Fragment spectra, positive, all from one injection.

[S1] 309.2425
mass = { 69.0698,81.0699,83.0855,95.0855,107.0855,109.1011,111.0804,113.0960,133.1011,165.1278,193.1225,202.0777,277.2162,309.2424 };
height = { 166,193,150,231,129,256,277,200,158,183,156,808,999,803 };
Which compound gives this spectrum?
Composition C19H33O3+; not identified further. Confidence 1.00. It comes off at 10.2 min.
Peaks:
- 309.2424: C19H33O3+ precursor
- 277.2162: C18H29O2+ (CH4O lost)
- 193.1225: C12H17O2+
- 165.1278: C11H17O+
- 133.1011: C10H13+
- 113.0960: C7H13O+
- 111.0804: C7H11O+
- 109.1011: C8H13+
- 107.0855: C8H11+
- 95.0855: C7H11+
- 83.0855: C6H11+
- 81.0699: C6H9+
- 69.0698: C5H9+

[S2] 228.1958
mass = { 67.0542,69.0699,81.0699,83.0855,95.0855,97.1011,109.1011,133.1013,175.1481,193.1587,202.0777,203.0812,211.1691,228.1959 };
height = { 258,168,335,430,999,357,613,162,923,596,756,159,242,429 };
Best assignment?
Composition C13H26NO2+; not identified further. Confidence 1.00. It comes off at 10.2 min.
Peaks:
- 228.1959: C13H26NO2+ precursor
- 211.1691: C13H23O2+ (NH3 lost)
- 193.1587: C13H21O+ (H2O + NH3 lost)
- 175.1481: C13H19+ (2 H2O + NH3 lost)
- 133.1013: C10H13+ (C3H13NO2 lost)
- 109.1011: C8H13+
- 97.1011: C7H13+
- 95.0855: C7H11+
- 83.0855: C6H11+
- 81.0699: C6H9+
- 69.0699: C5H9+
- 67.0542: C5H7+

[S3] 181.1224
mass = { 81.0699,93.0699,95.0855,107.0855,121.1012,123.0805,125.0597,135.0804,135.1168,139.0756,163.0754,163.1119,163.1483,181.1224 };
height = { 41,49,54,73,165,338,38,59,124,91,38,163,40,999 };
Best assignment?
Composition C11H17O2+; not identified further. Confidence 1.00. It comes off at 10.2 min.
Peaks:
- 181.1224: C11H17O2+ precursor
- 163.1119: C11H15O+ (H2O lost)
- 139.0756: C8H11O2+ (C3H6 lost)
- 135.1168: C10H15+ (CH2O2 lost)
- 135.0804: C9H11O+ (C2H6O lost)
- 125.0597: C7H9O2+ (C4H8 lost)
- 123.0805: C8H11O+ (C3H6O lost)
- 121.1012: C9H13+ (C2H4O2 lost)
- 107.0855: C8H11+ (C3H6O2 lost)
- 95.0855: C7H11+ (C4H6O2 lost)
- 93.0699: C7H9+ (C4H8O2 lost)
- 81.0699: C6H9+

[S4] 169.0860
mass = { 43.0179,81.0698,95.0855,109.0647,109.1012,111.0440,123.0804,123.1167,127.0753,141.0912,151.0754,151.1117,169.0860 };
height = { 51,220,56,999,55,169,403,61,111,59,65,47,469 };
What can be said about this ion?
Ion C9H13O3+, likely [M+H]+ of C9H12O3; structure open. Confidence 0.83. It comes off at 10.2 min.
Peaks:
- 169.0860: C9H13O3+ precursor
- 151.0754: C9H11O2+ (H2O lost)
- 141.0912: C8H13O2+ (CO lost)
- 127.0753: C7H11O2+ (C2H2O lost)
- 123.0804: C8H11O+ (CH2O2 lost)
- 111.0440: C6H7O2+ (C3H6O lost)
- 109.0647: C7H9O+ (C2H4O2 lost)
- 95.0855: C7H11+ (C2H2O3 lost)
- 81.0698: C6H9+ (C3H4O3 lost)
- 43.0179: C2H3O+
Chance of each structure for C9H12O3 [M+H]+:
- 3-methyl-2-(3-oxobutyl)-2H-furan-5-one, CC(=O)CCC1OC(=O)C=C1C 0.27
- 3,5-dimethyl-5-(2-oxopropyl)furan-2-one, CC(=O)CC1(C)C=C(C)C(=O)O1 0.14
- CC(=O)CCC1=C(C)COC1=O (in silico) 0.05
- none of these 0.54

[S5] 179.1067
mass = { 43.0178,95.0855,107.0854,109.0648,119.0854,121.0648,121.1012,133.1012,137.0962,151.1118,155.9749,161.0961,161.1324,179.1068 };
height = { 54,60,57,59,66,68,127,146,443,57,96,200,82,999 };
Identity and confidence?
Composition C11H15O2+; not identified further. Class: Organooxygen compounds. Confidence 1.00. It comes off at 10.2 min.
Peaks:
- 179.1068: C11H15O2+ precursor
- 161.0961: C11H13O+ (H2O lost)
- 151.1118: C10H15O+ (CO lost)
- 137.0962: C9H13O+ (C2H2O lost)
- 133.1012: C10H13+ (CH2O2 lost)
- 121.1012: C9H13+ (C2H2O2 lost)
- 121.0648: C8H9O+ (C3H6O lost)
- 119.0854: C9H11+ (C2H4O2 lost)
- 109.0648: C7H9O+ (C4H6O lost)
- 107.0854: C8H11+ (C3H4O2 lost)
- 95.0855: C7H11+ (C4H4O2 lost)
- 43.0178: C2H3O+

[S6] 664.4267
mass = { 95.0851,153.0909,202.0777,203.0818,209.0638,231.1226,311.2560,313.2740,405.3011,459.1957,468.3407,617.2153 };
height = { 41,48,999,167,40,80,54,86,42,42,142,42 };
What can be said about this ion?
Unknown. It comes off at 10.3 min.

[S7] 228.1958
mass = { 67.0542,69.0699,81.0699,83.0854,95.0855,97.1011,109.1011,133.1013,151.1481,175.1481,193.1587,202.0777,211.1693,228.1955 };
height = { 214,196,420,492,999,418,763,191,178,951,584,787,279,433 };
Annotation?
Composition C13H26NO2+; not identified further. Class: Fatty Acyls. Confidence 1.00. It comes off at 10.3 min.
Peaks:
- 228.1955: C13H26NO2+ precursor
- 211.1693: C13H23O2+ (NH3 lost)
- 193.1587: C13H21O+ (H2O + NH3 lost)
- 175.1481: C13H19+ (2 H2O + NH3 lost)
- 151.1481: C11H19+ (C2H7NO2 lost)
- 133.1013: C10H13+ (C3H13NO2 lost)
- 109.1011: C8H13+
- 97.1011: C7H13+
- 95.0855: C7H11+
- 83.0854: C6H11+
- 81.0699: C6H9+
- 69.0699: C5H9+
- 67.0542: C5H7+

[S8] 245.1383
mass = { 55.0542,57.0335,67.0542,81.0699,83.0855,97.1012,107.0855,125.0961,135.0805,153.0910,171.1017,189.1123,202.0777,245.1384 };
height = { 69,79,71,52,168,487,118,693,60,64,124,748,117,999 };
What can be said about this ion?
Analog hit: Diethyl 2-methyl-3-oxosuccinate | CCOC(=O)C(=O)C(C)C(=O)OCC | [M+H]+ | delta +42.0470 | +C3H6. That gives C12H20O5 ([M+H]+). The link is tentative. It comes off at 10.3 min.
Peaks:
- 245.1384: C12H21O5+ precursor
- 189.1123: C9H17O4+ (C3H4O lost)
- 171.1017: C9H15O3+ (C3H6O2 lost)
- 153.0910: C9H13O2+ (C3H8O3 lost)
- 135.0805: C9H11O+
- 125.0961: C8H13O+
- 107.0855: C8H11+
- 97.1012: C7H13+
- 83.0855: C6H11+
- 81.0699: C6H9+
- 67.0542: C5H7+
- 57.0335: C3H5O+
- 55.0542: C4H7+

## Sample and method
Listed for the study as a whole: Synechococcus, environmental samples
Acquired on: Orbitrap Exploris 480
Study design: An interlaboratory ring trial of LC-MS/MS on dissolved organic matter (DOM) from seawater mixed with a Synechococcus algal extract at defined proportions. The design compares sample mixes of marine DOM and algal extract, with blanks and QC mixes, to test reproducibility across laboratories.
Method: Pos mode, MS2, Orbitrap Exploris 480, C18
Material: algal extract only
Dataset: DOM Interlab Ring Trial LCMS - Lab 26
Tags: LCMS, DOM, Algal, Interlab
